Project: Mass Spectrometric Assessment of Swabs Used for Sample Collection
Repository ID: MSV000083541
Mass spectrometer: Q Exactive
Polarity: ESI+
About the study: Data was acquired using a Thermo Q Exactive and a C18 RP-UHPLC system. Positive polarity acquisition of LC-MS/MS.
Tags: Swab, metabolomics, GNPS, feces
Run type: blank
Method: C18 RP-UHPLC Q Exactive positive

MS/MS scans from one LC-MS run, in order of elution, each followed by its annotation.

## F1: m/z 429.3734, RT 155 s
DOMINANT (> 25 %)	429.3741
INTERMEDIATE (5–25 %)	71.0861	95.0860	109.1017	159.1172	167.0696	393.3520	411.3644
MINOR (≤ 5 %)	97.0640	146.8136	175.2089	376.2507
Ion formula C29H49O2+; adduct and structure open. Estimated probability 0.98.
Annotated peaks: 429.3741: C29H49O2+ (precursor) | 411.3644: C29H47O+ | 393.3520: C29H45+ | 159.1172: C12H15+ | 109.1017: C8H13+ | 97.0640: C6H9O+ | 95.0860: C7H11+ | 71.0861: C5H11+

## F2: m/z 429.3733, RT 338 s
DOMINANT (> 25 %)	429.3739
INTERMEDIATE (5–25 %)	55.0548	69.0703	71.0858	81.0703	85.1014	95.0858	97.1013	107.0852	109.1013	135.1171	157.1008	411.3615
Ion formula C29H49O2+; adduct and structure open. Likely class: Steroids and steroid derivatives. Estimated probability 1.00.
Annotated peaks: 429.3739: C29H49O2+ (precursor) | 411.3615: C29H47O+ | 157.1008: C12H13+ | 135.1171: C10H15+ | 109.1013: C8H13+ | 107.0852: C8H11+ | 97.1013: C7H13+ | 95.0858: C7H11+ | 85.1014: C6H13+ | 81.0703: C6H9+ | 71.0858: C5H11+ | 69.0703: C5H9+ | 55.0548: C4H7+

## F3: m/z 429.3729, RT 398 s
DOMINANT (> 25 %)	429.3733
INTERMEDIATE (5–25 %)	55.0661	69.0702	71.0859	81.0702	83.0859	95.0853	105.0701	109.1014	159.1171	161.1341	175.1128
Ion formula C29H49O2+; adduct and structure open. Likely class: Steroids and steroid derivatives. Estimated probability 0.99.
Annotated peaks: 429.3733: C29H49O2+ (precursor) | 175.1128: C12H15O+ | 159.1171: C12H15+ | 109.1014: C8H13+ | 105.0701: C8H9+ | 95.0853: C7H11+ | 83.0859: C6H11+ | 81.0702: C6H9+ | 71.0859: C5H11+ | 69.0702: C5H9+

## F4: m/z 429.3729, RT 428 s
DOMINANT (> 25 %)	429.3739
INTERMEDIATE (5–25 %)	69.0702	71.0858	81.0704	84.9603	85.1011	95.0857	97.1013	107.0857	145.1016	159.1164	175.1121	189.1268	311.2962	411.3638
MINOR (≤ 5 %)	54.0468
Ion formula C29H49O2+; adduct and structure open. Likely class: Steroids and steroid derivatives. Estimated probability 1.00.
Annotated peaks: 429.3739: C29H49O2+ (precursor) | 411.3638: C29H47O+ | 311.2962: C20H39O2+ | 189.1268: C13H17O+ | 175.1121: C12H15O+ | 159.1164: C12H15+ | 145.1016: C11H13+ | 107.0857: C8H11+ | 97.1013: C7H13+ | 95.0857: C7H11+ | 85.1011: C6H13+ | 81.0704: C6H9+ | 71.0858: C5H11+ | 69.0702: C5H9+

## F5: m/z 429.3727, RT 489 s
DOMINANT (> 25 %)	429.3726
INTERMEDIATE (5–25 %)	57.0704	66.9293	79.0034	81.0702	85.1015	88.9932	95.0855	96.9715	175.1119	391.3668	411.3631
Ion formula C29H49O2+; adduct and structure open. Estimated probability 0.99.
Annotated peaks: 429.3726: C29H49O2+ (precursor) | 411.3631: C29H47O+ | 175.1119: C12H15O+ | 95.0855: C7H11+ | 85.1015: C6H13+ | 81.0702: C6H9+ | 57.0704: C4H9+

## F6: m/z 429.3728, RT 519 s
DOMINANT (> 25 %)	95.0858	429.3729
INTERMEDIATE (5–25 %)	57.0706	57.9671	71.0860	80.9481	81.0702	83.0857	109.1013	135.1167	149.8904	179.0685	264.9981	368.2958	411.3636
Ion formula C29H49O2+; adduct and structure open. Estimated probability 0.99.
Annotated peaks: 429.3729: C29H49O2+ (precursor) | 411.3636: C29H47O+ | 135.1167: C10H15+ | 109.1013: C8H13+ | 95.0858: C7H11+ | 83.0857: C6H11+ | 81.0702: C6H9+ | 71.0860: C5H11+ | 57.0706: C4H9+
